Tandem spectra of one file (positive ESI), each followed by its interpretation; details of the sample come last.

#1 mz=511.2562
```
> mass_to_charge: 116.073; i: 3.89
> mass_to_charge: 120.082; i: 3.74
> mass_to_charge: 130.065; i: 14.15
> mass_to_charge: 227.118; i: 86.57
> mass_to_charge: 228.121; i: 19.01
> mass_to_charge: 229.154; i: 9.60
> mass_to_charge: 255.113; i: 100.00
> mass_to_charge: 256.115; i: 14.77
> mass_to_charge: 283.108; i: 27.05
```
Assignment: C27H35N4O6+; most likely C27H34N4O6 as [M+H]+. No structure assigned. Confidence 0.94. RT 268 s.
Peak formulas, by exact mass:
- 130.065 = C9H8N+
- 227.118 = C14H15N2O+
- 229.154 = C11H21N2O3+
- 255.113 = C15H15N2O2+
- 283.108 = C16H15N2O3+

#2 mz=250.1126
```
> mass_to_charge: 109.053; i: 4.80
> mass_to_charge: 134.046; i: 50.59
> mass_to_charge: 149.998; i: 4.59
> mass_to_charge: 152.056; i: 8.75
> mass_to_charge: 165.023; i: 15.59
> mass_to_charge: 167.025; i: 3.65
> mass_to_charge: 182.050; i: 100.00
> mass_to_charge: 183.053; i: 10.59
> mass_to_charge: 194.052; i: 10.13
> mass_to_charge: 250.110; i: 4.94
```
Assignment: C11H16N5S+; most likely C11H15N5S as [M+H]+. No structure assigned. Likely class: Imidazopyrimidines. Confidence 0.96. RT 276 s.
Peak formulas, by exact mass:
- 134.046 = C5H4N5+
- 165.023 = C6H5N4S+
- 182.050 = C6H8N5S+
- 194.052 = C7H8N5S+
- 250.110 = C11H16N5S+ (precursor)
Ranked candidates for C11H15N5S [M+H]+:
- N-(3-methylbut-2-enyl)-2-methylsulfanyl-7H-purin-6-amine, CSc1nc(NCC=C(C)C)c2[nH]cnc2n1: 34%
- not listed: 66%

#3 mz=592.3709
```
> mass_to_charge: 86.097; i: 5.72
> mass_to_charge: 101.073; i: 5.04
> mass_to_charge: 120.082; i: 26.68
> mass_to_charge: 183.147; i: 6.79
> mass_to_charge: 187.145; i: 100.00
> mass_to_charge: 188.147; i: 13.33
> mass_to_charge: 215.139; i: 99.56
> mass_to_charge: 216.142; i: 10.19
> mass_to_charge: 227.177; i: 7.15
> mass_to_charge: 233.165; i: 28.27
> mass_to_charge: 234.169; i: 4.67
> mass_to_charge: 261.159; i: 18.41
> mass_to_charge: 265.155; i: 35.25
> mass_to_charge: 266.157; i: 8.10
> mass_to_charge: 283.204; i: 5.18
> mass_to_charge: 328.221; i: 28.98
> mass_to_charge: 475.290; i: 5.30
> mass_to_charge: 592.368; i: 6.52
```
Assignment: C30H50N5O7+; most likely C30H49N5O7 as [M+H]+. No structure assigned. Confidence 0.98. RT 287 s.
Peak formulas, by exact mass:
- 86.097 = C5H12N+
- 101.073 = C4H9N2O+
- 120.082 = C8H10N+
- 187.145 = C9H19N2O2+
- 215.139 = C10H19N2O3+
- 233.165 = C14H21N2O+
- 261.159 = C15H21N2O2+
- 265.155 = C14H21N2O3+
- 475.290 = C25H39N4O5+
- 592.368 = C30H50N5O7+ (precursor)

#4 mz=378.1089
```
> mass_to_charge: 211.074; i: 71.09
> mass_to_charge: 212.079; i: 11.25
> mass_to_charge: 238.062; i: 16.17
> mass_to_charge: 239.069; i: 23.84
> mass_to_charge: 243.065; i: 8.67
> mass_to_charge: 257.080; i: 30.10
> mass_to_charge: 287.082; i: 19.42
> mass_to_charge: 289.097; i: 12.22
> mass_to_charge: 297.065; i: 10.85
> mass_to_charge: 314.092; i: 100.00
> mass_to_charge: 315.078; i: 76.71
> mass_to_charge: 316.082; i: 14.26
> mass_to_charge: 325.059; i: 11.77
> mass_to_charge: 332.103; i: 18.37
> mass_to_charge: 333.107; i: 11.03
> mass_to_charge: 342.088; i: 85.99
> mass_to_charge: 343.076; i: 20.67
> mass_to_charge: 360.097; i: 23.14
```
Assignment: C20H16N3O5+; most likely C20H15N3O5 as [M+H]+. No structure assigned. Confidence 0.95. RT 294 s.
Peak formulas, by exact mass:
- 238.062 = C13H8N3O2+
- 243.065 = C14H11O4+
- 257.080 = C15H13O4+
- 287.082 = C18H11N2O2+
- 289.097 = C18H13N2O2+
- 314.092 = C19H12N3O2+
- 315.078 = C19H11N2O3+
- 332.103 = C19H14N3O3+
- 342.088 = C20H12N3O3+
- 360.097 = C20H14N3O4+

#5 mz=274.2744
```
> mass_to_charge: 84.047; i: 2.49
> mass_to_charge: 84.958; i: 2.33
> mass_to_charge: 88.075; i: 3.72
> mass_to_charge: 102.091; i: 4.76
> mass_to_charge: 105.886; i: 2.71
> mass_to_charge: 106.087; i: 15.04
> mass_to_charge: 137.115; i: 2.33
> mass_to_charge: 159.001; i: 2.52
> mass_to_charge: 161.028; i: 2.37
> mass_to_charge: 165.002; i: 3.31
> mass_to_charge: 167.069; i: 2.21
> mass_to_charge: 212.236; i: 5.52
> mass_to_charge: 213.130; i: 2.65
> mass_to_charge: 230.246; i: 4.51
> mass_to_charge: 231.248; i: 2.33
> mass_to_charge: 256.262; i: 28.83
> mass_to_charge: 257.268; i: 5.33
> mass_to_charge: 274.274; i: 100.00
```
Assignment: Composition C16H36NO2+; not identified further. Confidence 0.96. RT 318 s.
Peak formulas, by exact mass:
- 88.075 = C4H10NO+
- 102.091 = C5H12NO+
- 106.087 = C4H12NO2+
- 212.236 = C14H30N+
- 230.246 = C14H32NO+
- 256.262 = C16H34NO+
- 274.274 = C16H36NO2+ (precursor)
Ranked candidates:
- Palmitic acid, CCCCCCCCCCCCCCCC(=O)O as [M+NH4]+: 25%
- Lauryldiethanolamine, CCCCCCCCCCCCN(CCO)CCO as [M+H]+: 15%
- not listed: 60%

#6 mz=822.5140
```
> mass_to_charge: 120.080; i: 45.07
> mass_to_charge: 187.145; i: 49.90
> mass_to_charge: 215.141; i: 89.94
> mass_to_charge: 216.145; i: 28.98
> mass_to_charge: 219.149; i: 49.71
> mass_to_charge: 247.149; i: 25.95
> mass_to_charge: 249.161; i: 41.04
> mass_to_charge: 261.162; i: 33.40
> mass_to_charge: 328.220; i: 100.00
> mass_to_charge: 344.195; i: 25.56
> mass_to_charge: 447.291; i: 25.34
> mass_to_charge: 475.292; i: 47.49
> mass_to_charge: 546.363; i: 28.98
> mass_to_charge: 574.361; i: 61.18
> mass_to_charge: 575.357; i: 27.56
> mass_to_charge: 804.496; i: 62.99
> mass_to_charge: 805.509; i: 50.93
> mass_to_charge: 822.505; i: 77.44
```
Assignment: C44H68N7O8+; most likely C44H67N7O8 as [M+H]+. No structure assigned. Likely class: Carboxylic acids and derivatives. Confidence 0.91. RT 331 s.
Peak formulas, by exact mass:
- 120.080 = C8H10N+
- 187.145 = C9H19N2O2+
- 215.141 = C10H19N2O3+
- 219.149 = C13H19N2O+
- 804.496 = C44H66N7O7+
- 822.505 = C44H68N7O8+ (precursor)

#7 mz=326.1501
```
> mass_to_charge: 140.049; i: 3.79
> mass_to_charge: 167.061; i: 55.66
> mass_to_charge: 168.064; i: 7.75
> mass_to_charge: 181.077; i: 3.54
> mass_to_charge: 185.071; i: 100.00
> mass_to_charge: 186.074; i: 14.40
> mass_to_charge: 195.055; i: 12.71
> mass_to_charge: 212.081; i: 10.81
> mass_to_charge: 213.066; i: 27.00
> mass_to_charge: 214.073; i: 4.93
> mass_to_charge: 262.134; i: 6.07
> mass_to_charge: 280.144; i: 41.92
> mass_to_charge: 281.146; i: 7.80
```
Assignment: C18H20N3O3+; most likely C18H19N3O3 as [M+H]+. No structure assigned. Confidence 0.97. RT 366 s.
Peak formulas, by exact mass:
- 167.061 = C11H7N2+
- 185.071 = C11H9N2O+
- 195.055 = C12H7N2O+
- 212.081 = C12H10N3O+
- 213.066 = C12H9N2O2+
- 262.134 = C17H16N3+
- 280.144 = C17H18N3O+
Ranked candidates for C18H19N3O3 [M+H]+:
- CCC(C)C(NC(=O)c1cc2c(cn1)[nH]c1ccccc12)C(=O)O: 12%
- CCC(C)C(NC(=O)c1nccc2c1[nH]c1ccccc12)C(=O)O (in silico): 9%
- CC(C)CC(NC(=O)c1cc2c(cn1)[nH]c1ccccc12)C(=O)O: 5%
- not listed: 74%

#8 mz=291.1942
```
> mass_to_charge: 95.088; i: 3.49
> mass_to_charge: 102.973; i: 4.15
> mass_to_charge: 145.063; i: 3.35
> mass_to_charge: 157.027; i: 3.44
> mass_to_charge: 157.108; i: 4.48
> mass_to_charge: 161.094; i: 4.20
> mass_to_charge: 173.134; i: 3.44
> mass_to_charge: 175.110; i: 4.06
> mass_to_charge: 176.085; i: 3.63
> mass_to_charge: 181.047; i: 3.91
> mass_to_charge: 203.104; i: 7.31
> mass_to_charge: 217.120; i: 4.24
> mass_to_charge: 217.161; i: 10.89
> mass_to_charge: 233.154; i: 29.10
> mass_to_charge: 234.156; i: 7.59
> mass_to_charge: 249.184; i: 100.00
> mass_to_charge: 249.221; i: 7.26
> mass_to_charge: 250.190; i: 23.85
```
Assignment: Composition C18H27O3+; not identified further. Confidence 1.00. RT 388 s.
Peak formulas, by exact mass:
- 175.110 = C12H15O+
- 217.120 = C14H17O2+
- 217.161 = C15H21O+
- 233.154 = C15H21O2+
- 249.184 = C16H25O2+
Ranked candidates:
- COC(=O)CC(O)c1cc(C(C)(C)C)c(O)c(C(C)(C)C)c1 as [M+H-H2O]+: 8%
- 1-(3,5-ditert-butyl-4-hydroxyphenyl)butane-1,3-dione, CC(=O)CC(=O)c1cc(C(C)(C)C)c(O)c(C(C)(C)C)c1 as [M+H]+: 5%
- not listed: 87%

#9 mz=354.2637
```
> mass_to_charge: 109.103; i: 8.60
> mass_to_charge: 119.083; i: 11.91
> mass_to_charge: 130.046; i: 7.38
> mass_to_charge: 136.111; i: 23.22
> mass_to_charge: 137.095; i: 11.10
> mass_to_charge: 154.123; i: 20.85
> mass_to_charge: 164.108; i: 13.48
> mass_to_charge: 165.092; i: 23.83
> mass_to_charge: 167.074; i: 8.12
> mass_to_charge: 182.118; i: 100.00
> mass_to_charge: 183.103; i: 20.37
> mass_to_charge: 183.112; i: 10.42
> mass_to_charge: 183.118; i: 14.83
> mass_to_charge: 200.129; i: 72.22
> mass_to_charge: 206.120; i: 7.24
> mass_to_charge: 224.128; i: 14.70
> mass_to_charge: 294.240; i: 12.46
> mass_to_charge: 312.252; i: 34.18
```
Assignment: Composition C20H36NO4+; not identified further. Confidence 1.00. RT 406 s.
Peak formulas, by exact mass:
- 109.103 = C8H13+
- 136.111 = C9H14N+
- 137.095 = C9H13O+
- 154.123 = C9H16NO+
- 164.108 = C10H14NO+
- 165.092 = C10H13O2+
- 182.118 = C10H16NO2+
- 183.103 = C10H15O3+
- 200.129 = C10H18NO3+
- 224.128 = C12H18NO3+
- 294.240 = C18H32NO2+
- 312.252 = C18H34NO3+

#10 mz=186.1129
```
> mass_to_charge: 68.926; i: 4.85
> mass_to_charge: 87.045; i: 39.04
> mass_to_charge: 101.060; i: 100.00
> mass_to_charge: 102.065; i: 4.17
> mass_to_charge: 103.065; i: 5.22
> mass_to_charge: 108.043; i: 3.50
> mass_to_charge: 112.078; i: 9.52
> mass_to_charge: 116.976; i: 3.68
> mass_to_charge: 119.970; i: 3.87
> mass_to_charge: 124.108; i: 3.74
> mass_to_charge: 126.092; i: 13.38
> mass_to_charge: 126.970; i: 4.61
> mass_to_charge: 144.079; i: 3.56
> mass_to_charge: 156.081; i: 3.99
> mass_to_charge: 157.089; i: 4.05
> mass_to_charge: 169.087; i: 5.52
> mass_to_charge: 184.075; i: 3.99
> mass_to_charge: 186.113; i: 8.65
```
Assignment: Composition C9H16NO3+; not identified further. Confidence 0.99. RT 841 s.
Peak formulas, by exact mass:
- 87.045 = C4H7O2+
- 101.060 = C5H9O2+
- 112.078 = C6H10NO+
- 126.092 = C7H12NO+
- 169.087 = C9H13O3+
- 186.113 = C9H16NO3+ (precursor)

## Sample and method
Source given for the study: environmental samples
MS platform: maXis
Preparation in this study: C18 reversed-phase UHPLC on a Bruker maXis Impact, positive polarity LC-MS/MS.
Setting: cave
Material: bacterial isolate
Data set: Cave Bacteria Metabolic Profiling
